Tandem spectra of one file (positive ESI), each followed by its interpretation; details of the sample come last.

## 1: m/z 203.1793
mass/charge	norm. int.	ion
81.0700	6.3	C6H9+ loss of C9H14
95.0855	18.4	C7H11+ loss of C8H12
105.0698	17.2	C8H9+ loss of C7H14
107.0855	8.6	C8H11+ loss of C7H12
109.1012	18.6	C8H13+ loss of C7H10
111.9684	12.7
112.9667	11.0
119.0852	22.5	C9H11+ loss of C6H12
121.1011	8.0	C9H13+ loss of C6H10
133.1010	40.7	C10H13+ loss of C5H10
147.1167	39.3	C11H15+ loss of C4H8
161.1322	15.3	C12H17+ loss of C3H6
175.1482	9.7	C13H19+ loss of C2H4
203.1794	100.0	C15H23+ precursor
ID: The ion is C15H23+. Confidence 1.00. RT = 7.7 min

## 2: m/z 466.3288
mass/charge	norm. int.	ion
58.0655	2.7
84.0809	10.3	C5H10N+
155.0104	3.8
259.0225	2.6
294.3150	100.0	C20H40N+ loss of C3H9O6P
295.3191	11.6
300.0054	2.5
312.3256	45.5	C20H42NO+ loss of C3H7O5P
313.3285	3.9
392.2939	2.6
448.3177	15.5	C23H47NO5P+ loss of H2O
449.3245	3.3
466.3300	16.0	C23H49NO6P+ precursor
ID: Ion C23H49NO6P+, likely [M+H]+ of C23H48NO6P; structure open. Likely class: Glycerophospholipids. Confidence 0.97. RT = 7.0 min.
Structure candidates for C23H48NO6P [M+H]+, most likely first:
CCCCCCCCC=CCCCCCCCCNCCOP(=O)(O)OCC(O)CO (in silico), p=9%
not listed, p=91%

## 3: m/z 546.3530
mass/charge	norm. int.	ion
80.9483	4.5
86.0964	18.1	C5H12N+
89.0596	8.3
104.1069	100.0	C5H14NO+
146.9821	18.6	C2H5NaO4P+
149.0482	5.4
160.1140	5.6
323.9838	6.1
432.8082	5.7
487.2796	31.2	C23H45NaO7P+ loss of C3H9N
504.9818	5.8
ID: [M+Na]+ of LPC 18:0, C26H54NO7P; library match, given at the level the spectrum supports. Compound class: lysophosphatidylcholine. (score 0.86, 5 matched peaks). RT = 6.9 min

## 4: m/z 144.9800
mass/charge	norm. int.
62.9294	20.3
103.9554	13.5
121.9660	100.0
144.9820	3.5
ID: Not annotated. RT = 9.3 min

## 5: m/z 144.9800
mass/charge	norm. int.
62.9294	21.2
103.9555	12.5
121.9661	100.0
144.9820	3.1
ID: No annotation. RT = 9.4 min

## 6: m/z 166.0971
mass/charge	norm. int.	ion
83.0605	8.9	C4H7N2+ loss of C4H5NO
107.0603	8.3	C6H7N2+ loss of C2H5NO
115.9640	5.7
124.0870	100.0	C6H10N3+ loss of C2H2O
125.0709	8.8	C6H9N2O+ loss of C2H3N
125.0822	9.4
125.0904	3.1
142.9669	7.5
148.0869	12.5	C8H10N3+ loss of H2O
166.0974	29.2	C8H12N3O+ precursor
ID: Ion C8H12N3O+, likely [M+H]+ of C8H11N3O; structure open. Confidence 0.88. RT = 11.8 min.
Structure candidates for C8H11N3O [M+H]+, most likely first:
N-(2,5-dimethylpyrimidin-4-yl)acetamide, CC(=O)Nc1nc(C)ncc1C (in silico), p=9%
CC(=O)Nc1cnc(C)nc1C (in silico), p=4%
CC(=O)Nc1nc(C)cnc1C (in silico), p=4%
not listed, p=83%

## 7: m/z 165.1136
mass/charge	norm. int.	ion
83.0606	30.0	C4H7N2+ loss of C4H6N2
102.0997	3.9
107.0603	43.9	C6H7N2+ loss of C2H6N2
115.9642	19.7
116.9720	7.7
123.0919	7.7	C7H11N2+ loss of CH2N2
124.0869	100.0	C6H10N3+ loss of C2H3N
125.0712	5.3
125.0824	18.6	C5H9N4+ loss of C3H4
142.9668	43.1
147.0921	5.3
148.0868	87.6	C8H10N3+ loss of NH3
165.1136	71.3	C8H13N4+ precursor
ID: Best ion formula, uncertain: C8H13N4+. Confidence 0.80. RT = 11.7 min

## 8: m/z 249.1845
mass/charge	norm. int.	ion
61.9357	5.9
107.0860	8.1	C8H11+ loss of C8H14O2
109.1009	7.6	C8H13+ loss of C8H12O2
119.0859	11.1	C9H11+ loss of C7H14O2
147.1172	7.0	C11H15+ loss of C5H10O2
186.8144	9.2
203.1794	100.0	C15H23+ loss of CH2O2
204.1826	9.3
249.1845	13.1	C16H25O2+ precursor
ID: The ion is C16H25O2+. Confidence 0.98. RT = 7.5 min

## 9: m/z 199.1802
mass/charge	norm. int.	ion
72.0449	3.9
74.0966	100.0	C4H12N+ loss of C7H11NO
80.9480	8.5
90.9766	22.1
91.0541	8.7	C7H7+ loss of C4H16N2O
100.0755	39.9	C5H10NO+ loss of C6H13N
117.9592	9.6
121.0805	4.7
135.9696	4.6
199.1803	22.1	C11H23N2O+ precursor
ID: Ion C11H23N2O+, likely [M+H]+ of C11H22N2O; structure open. Likely class: Organic carbonic acids and derivatives. Confidence 0.97. RT = 8.9 min.
Structure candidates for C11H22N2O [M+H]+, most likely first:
3-cyclohexyl-1,1-diethylurea, CCN(CC)C(=O)NC1CCCCC1, p=27%
not listed, p=73%

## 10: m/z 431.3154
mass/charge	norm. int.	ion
71.0089	6.0
90.9761	8.1
97.0400	5.9
121.1009	7.1	C9H13+
157.1012	26.8	C12H13+
172.7870	7.5
175.1110	6.0	C12H15O+
189.0363	6.1
253.1956	41.0	C19H25+ loss of C8H18O4
271.2059	100.0	C19H27O+ loss of C8H16O3
402.1619	7.2
413.3045	29.6	C27H41O3+ loss of H2O
ID: The ion is C27H43O4+. Likely class: Steroids and steroid derivatives. Confidence 1.00. RT = 6.5 min

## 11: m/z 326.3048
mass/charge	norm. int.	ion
57.0703	4.4	C4H9+
60.0448	59.2	C2H6NO+
67.0545	19.7	C5H7+
69.0700	12.0	C5H9+
80.9479	4.1
81.0699	17.9	C6H9+
83.0855	6.0	C6H11+
95.0157	7.1
95.0855	24.5	C7H11+
109.1012	5.7	C8H13+
266.2843	27.6	C18H36N+ loss of C2H4O2
284.2946	14.2	C18H38NO+ loss of C2H2O
308.2938	14.2	C20H38NO+ loss of H2O
326.3052	100.0	C20H40NO2+ precursor
ID: The ion is C20H40NO2+. Confidence 1.00. RT = 7.0 min

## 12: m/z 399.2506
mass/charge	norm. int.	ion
55.0547	36.7	C4H7+
57.0704	85.8	C4H9+
59.0498	4.2	C3H7O+
83.0856	31.6	C6H11+
98.9845	17.4	H4O4P+
101.0961	48.5	C6H13O+
103.9654	4.0
143.0107	20.5	C2H8O5P+
190.9187	4.0
192.0775	4.4
199.0730	100.0	C6H16O5P+
258.8498	4.9
299.1613	33.4	C12H28O6P+ loss of C6H12O
313.7796	5.3
ID: C18H39O7P, seen as [M+H]+; assigned to Tri(butoxyethyl)phosphate, CCCCOCCOP(=O)(OCCOCCCC)OCCOCCCC. Likely class: Organic phosphoric acids and derivatives. Confidence 0.97. RT = 6.5 min.
Structure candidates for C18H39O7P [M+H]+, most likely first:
Tri(butoxyethyl)phosphate, CCCCOCCOP(=O)(OCCOCCCC)OCCOCCCC, p=97%
not listed, p=3%

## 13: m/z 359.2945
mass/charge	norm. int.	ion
81.0700	45.0	C6H9+
93.0699	22.6	C7H9+
95.0854	62.1	C7H11+
107.0855	30.0	C8H11+
109.1010	37.1	C8H13+
121.1012	54.9	C9H13+
123.1167	17.9	C9H15+
135.1166	63.7	C10H15+
149.1323	53.2	C11H17+
163.1479	26.4	C12H19+ loss of C12H20O2
181.1219	13.9	C11H17O2+ loss of C13H22
189.1636	13.8	C14H21+ loss of C10H18O2
195.1373	19.1	C12H19O2+ loss of C12H20
359.2946	100.0	C24H39O2+ precursor
ID: Level 2: Lithocholic acid | C24H40O3 | [M+H-H2O]+ | C12CCC3(C)C(C(C)CCC(=O)O)CCC3C1CCC1CC(O)CCC12C. (Lipids and lipid-like molecules > Steroids and steroid derivatives). RT = 6.6 min

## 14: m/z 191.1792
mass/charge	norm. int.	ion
69.0701	14.4	C5H9+ loss of C9H14
81.0699	7.3	C6H9+ loss of C8H14
83.0855	9.4	C6H11+ loss of C8H12
93.0698	11.4	C7H9+ loss of C7H14
95.0855	46.2	C7H11+ loss of C7H12
97.1010	6.1	C7H13+ loss of C7H10
107.0855	27.8	C8H11+ loss of C6H12
109.1011	22.0	C8H13+ loss of C6H10
121.1011	52.7	C9H13+ loss of C5H10
122.1046	4.4
123.1167	4.8	C9H15+ loss of C5H8
135.1167	44.3	C10H15+ loss of C4H8
149.1325	11.7	C11H17+ loss of C3H6
191.1793	100.0	C14H23+ precursor
ID: The ion is C14H23+. Confidence 1.00. RT = 7.7 min

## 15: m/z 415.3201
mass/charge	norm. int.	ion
85.0658	4.6	C5H9O+
147.1163	6.9	C11H15+
159.1174	8.1	C12H15+
161.1324	6.4	C12H17+
255.2101	93.6	C19H27+ loss of C8H16O3
256.2153	11.3
273.2208	100.0	C19H29O+ loss of C8H14O2
274.2251	9.6
279.8235	5.3
357.2796	8.5	C24H37O2+ loss of C3H6O
415.3186	10.4	C27H43O3+ precursor
ID: The ion is C27H43O3+. Confidence 1.00. RT = 6.8 min

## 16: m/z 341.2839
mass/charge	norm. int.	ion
81.0699	11.1	C6H9+
85.0650	11.0	C5H9O+
95.0854	7.0	C7H11+
133.1014	8.1	C10H13+
147.1164	11.0	C11H15+ loss of C13H22O
159.1169	8.1	C12H15+ loss of C12H22O
161.1326	11.0	C12H17+ loss of C12H20O
175.1469	6.2
213.1645	9.4	C16H21+ loss of C8H16O
227.1785	8.0	C17H23+ loss of C7H14O
241.1948	5.9	C18H25+ loss of C6H12O
323.2724	68.7	C24H35+ loss of H2O
324.2755	8.3
341.2843	100.0	C24H37O+ precursor
ID: The ion is C24H37O+. Likely class: Steroids and steroid derivatives. Confidence 1.00. RT = 6.6 min.
Structure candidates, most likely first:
CC(CCC=O)C1CCC2C3CCC4CC(O)CCC4(C)C3=CCC12C as [M+H-H2O]+, p=4%
CC(=O)CCCC1CCC2C3CC=C4CC(O)CCC4(C)C3CCC12C as [M+H-H2O]+, p=3%
Lithocholic acid, CC(CCC(=O)O)C1CCC2C3CCC4CC(O)CCC4(C)C3CCC12C as [M+H-2H2O]+, p=3%
not listed, p=90%

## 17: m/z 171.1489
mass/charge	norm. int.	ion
72.0446	67.6	C3H6NO+ loss of C6H13N
72.9372	19.3
83.0856	17.4	C6H11+ loss of C3H8N2O
89.0709	93.2	C3H9N2O+ loss of C6H10
92.0494	5.5	C6H6N+ loss of C3H13NO
116.9718	37.6
121.9577	5.8
125.9611	5.3
128.1434	5.9	C8H18N+ loss of HNCO
130.9668	12.3
139.9879	6.8
148.9683	17.7
148.9788	22.2
171.1492	100.0	C9H19N2O+ precursor
ID: Ion C9H19N2O+, likely [M+H]+ of C9H18N2O; structure open. Confidence 0.95. RT = 8.5 min.
Structure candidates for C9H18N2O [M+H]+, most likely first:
3-Cyclohexyl-1,1-dimethylurea, CN(C)C(=O)NC1CCCCC1, p=31%
not listed, p=69%

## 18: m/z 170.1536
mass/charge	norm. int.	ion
60.0449	16.1	C2H6NO+ loss of C8H14
62.9820	3.8
69.0702	34.5	C5H9+ loss of C5H11NO
72.0446	12.1	C3H6NO+ loss of C7H14
89.0711	19.5
92.0495	10.2
93.0574	9.8
111.1166	16.2	C8H15+ loss of C2H5NO
128.1434	100.0	C8H18N+ loss of C2H2O
146.9608	4.6
170.1537	55.3	C10H20NO+ precursor
ID: The ion is C10H20NO+. Confidence 1.00. RT = 11.8 min

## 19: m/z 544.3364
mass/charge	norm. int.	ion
84.9222	4.3
85.0645	4.3
86.0965	11.3	C5H12N+
92.9981	4.3
104.1070	100.0	C5H14NO+
123.0470	4.8
142.1596	4.7
146.9815	18.6	C2H5NaO4P+
339.2960	5.0
400.4226	5.3
485.2632	21.5	C23H43NaO7P+ loss of C3H9N
ID: C26H52NO7P, seen as [M+Na]+: LPC 18:1. Class: lysophosphatidylcholine. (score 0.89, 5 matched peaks). RT = 6.4 min

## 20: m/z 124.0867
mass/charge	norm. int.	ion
56.0832	0.9
61.0432	0.9
83.0604	4.9	C4H7N2+ loss of C2H3N
88.8856	1.0
116.9720	1.3
124.0868	100.0	C6H10N3+ precursor
ID: The ion is C6H10N3+. Confidence 0.99. RT = 10.6 min

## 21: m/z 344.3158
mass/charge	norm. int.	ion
55.0547	4.2	C4H7+
60.0448	61.4	C2H6NO+
67.0545	13.8	C5H7+
70.0653	6.3	C4H8N+
81.0700	19.6	C6H9+
83.0857	5.2	C6H11+
95.0853	23.0	C7H11+
97.1009	6.2	C7H13+
109.1010	4.4	C8H13+
266.2839	44.9	C18H36N+ loss of C2H6O3
284.2936	24.9	C18H38NO+ loss of C2H4O2
308.2943	13.6	C20H38NO+ loss of 2 H2O
326.3050	100.0	C20H40NO2+ loss of H2O
327.3090	14.5
ID: [M+H]+ of Cer 20:0;O2, C20H41NO3. Confidence 0.92. RT = 7.0 min

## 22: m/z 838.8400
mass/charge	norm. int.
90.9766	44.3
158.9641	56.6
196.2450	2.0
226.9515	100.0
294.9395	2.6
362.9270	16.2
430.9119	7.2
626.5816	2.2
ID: No confident match or formula. RT = 11.8 min

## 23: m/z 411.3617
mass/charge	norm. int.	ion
81.0700	14.6	C6H9+
95.0855	67.5	C7H11+
107.0855	37.1	C8H11+
109.1011	15.8	C8H13+
121.1012	25.8	C9H13+
133.1012	11.6	C10H13+
135.1164	27.3	C10H15+
149.1323	47.2	C11H17+
161.1321	23.4	C12H17+
163.1480	71.0	C12H19+
177.1637	29.9	C13H21+
189.1644	12.8	C14H21+
203.1797	27.8	C15H23+
411.3628	100.0	C29H47O+ precursor
ID: The ion is C29H47O+. Likely class: Prenol lipids. Confidence 1.00. RT = 7.7 min

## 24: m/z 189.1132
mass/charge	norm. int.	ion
70.0005	1.9
107.0602	16.7	C6H7N2+ loss of C4H6N2
121.0759	2.0	C7H9N2+ loss of C3H4N2
125.0709	2.7
148.0869	38.8	C8H10N3+ loss of C2H3N
149.0710	2.4
151.0025	1.8
165.8160	2.2
172.0871	8.0	C10H10N3+ loss of NH3
173.0840	2.8
189.1135	100.0	C10H13N4+ precursor
ID: The ion is C10H13N4+. Confidence 0.99. RT = 11.8 min

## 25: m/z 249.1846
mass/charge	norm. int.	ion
81.0699	16.1	C6H9+ loss of C10H16O2
93.0699	11.4	C7H9+ loss of C9H16O2
95.0854	31.3	C7H11+ loss of C9H14O2
107.0854	41.1	C8H11+ loss of C8H14O2
109.1013	14.0	C8H13+ loss of C8H12O2
119.0860	12.7	C9H11+ loss of C7H14O2
121.1013	34.8	C9H13+ loss of C7H12O2
133.1013	27.3	C10H13+ loss of C6H12O2
135.0800	7.6	C9H11O+ loss of C7H14O
135.1166	81.4	C10H15+ loss of C6H10O2
189.1639	27.2	C14H21+ loss of C2H4O2
213.1646	8.3	C16H21+ loss of 2 H2O
231.1746	23.8	C16H23O+ loss of H2O
249.1849	100.0	C16H25O2+ precursor
ID: The ion is C16H25O2+. Confidence 1.00. RT = 6.7 min

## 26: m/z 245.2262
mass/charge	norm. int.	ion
67.0545	6.0	C5H7+ loss of C13H22
81.0700	9.6	C6H9+ loss of C12H20
105.0699	6.1	C8H9+ loss of C10H20
109.1013	6.1	C8H13+ loss of C10H16
119.0855	9.7	C9H11+ loss of C9H18
121.1007	13.6	C9H13+ loss of C9H16
133.1008	23.1	C10H13+ loss of C8H16
147.1166	11.9	C11H15+ loss of C7H14
153.8614	5.7
161.1325	12.7	C12H17+ loss of C6H12
175.1479	10.2	C13H19+ loss of C5H10
189.1625	7.0
237.7811	5.7
245.2264	100.0	C18H29+ precursor
ID: The ion is C18H29+. Confidence 1.00. RT = 7.9 min

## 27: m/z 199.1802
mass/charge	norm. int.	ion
74.0966	100.0	C4H12N+ loss of C7H11NO
80.9478	7.4
90.9764	6.8
91.0544	21.7	C7H7+ loss of C4H16N2O
100.0758	26.7	C5H10NO+ loss of C6H13N
115.9643	6.5
117.9594	24.9
135.9702	6.8
158.1542	7.2	C9H20NO+ loss of C2H3N
195.9052	4.5
199.1799	21.6	C11H23N2O+ precursor
ID: Ion C11H23N2O+, likely [M+H]+ of C11H22N2O; structure open. Likely class: Organic carbonic acids and derivatives. Confidence 0.95. RT = 8.3 min.
Structure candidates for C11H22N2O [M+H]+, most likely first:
3-cyclohexyl-1,1-diethylurea, CCN(CC)C(=O)NC1CCCCC1, p=38%
not listed, p=62%

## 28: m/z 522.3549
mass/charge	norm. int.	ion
60.0812	8.7	C3H10N+
86.0965	20.4	C5H12N+
104.1069	79.7	C5H14NO+
124.9998	7.7	C2H6O4P+
184.0733	100.0	C5H15NO4P+
185.0769	3.0
522.3546	8.9	C26H53NO7P+ precursor
ID: [M+H]+ of LPC 18:1, C26H52NO7P (rule-based lipid annotation). RT = 6.4 min

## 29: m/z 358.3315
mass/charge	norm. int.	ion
60.0447	54.9	C2H6NO+
67.0548	7.6	C5H7+
69.0701	9.9	C5H9+
69.0742	7.0
70.0656	7.9	C4H8N+
81.0699	11.9	C6H9+
88.0758	13.4	C4H10NO+
95.0855	8.5	C7H11+
106.0863	13.3	C4H12NO2+
238.2651	6.4
280.2995	43.8	C19H38N+ loss of C2H6O3
298.3102	13.6	C19H40NO+ loss of C2H4O2
322.3102	13.5	C21H40NO+ loss of 2 H2O
340.3206	100.0	C21H42NO2+ loss of H2O
ID: [M+H]+ of Cer 21:0;O2, C21H43NO3. Confidence 0.96. RT = 7.3 min

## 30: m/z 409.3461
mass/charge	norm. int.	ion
81.0700	27.4	C6H9+
95.0856	40.1	C7H11+
107.0854	29.0	C8H11+
109.1012	27.5	C8H13+
121.1014	24.5	C9H13+
149.1326	30.1	C11H17+
159.1161	21.8	C12H15+
161.1325	14.9	C12H17+
177.1638	36.1	C13H21+
187.1487	40.1	C14H19+
201.1638	43.2	C15H21+
203.1794	23.4	C15H23+
215.1794	29.8	C16H23+ loss of C13H22O
409.3463	100.0	C29H45O+ precursor
ID: The ion is C29H45O+. Confidence 1.00. RT = 8.0 min

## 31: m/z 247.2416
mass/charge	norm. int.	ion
67.0545	8.9	C5H7+ loss of C13H24
79.0545	9.2	C6H7+ loss of C12H24
81.0700	32.6	C6H9+ loss of C12H22
93.0698	29.8	C7H9+ loss of C11H22
95.0854	28.9	C7H11+ loss of C11H20
107.0855	22.8	C8H11+ loss of C10H20
109.1013	20.0	C8H13+ loss of C10H18
121.1010	39.2	C9H13+ loss of C9H18
124.0869	19.6
135.1168	45.8	C10H15+ loss of C8H16
149.1325	33.3	C11H17+ loss of C7H14
163.1483	22.6	C12H19+ loss of C6H12
191.1786	9.0	C14H23+ loss of C4H8
247.2415	100.0	C18H31+ precursor
ID: The ion is C18H31+. Confidence 1.00. RT = 7.0 min

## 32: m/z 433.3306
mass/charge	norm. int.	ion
85.0647	8.6	C5H9O+
113.0598	3.9
147.1168	10.3	C11H15+
159.1171	3.5
161.1329	13.4	C12H17+
173.1319	4.5	C13H17+
255.2104	100.0	C19H27+ loss of C8H18O4
256.2145	10.7
273.2209	90.9	C19H29O+ loss of C8H16O3
274.2243	8.4
357.2792	4.7	C24H37O2+ loss of C3H8O2
415.3188	26.4
416.3227	8.1
433.3311	10.9	C27H45O4+ precursor
ID: The ion is C27H45O4+. Confidence 1.00. RT = 6.8 min

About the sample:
Organism: Rattus
Acquired on: Q Exactive
Preparation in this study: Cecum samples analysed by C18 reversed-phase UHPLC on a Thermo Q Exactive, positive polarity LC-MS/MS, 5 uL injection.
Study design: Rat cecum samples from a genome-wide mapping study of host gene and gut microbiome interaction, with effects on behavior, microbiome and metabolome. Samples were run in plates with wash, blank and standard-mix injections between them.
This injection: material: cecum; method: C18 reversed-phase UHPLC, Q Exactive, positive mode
Project: SEED - Rat Cecum
Accession: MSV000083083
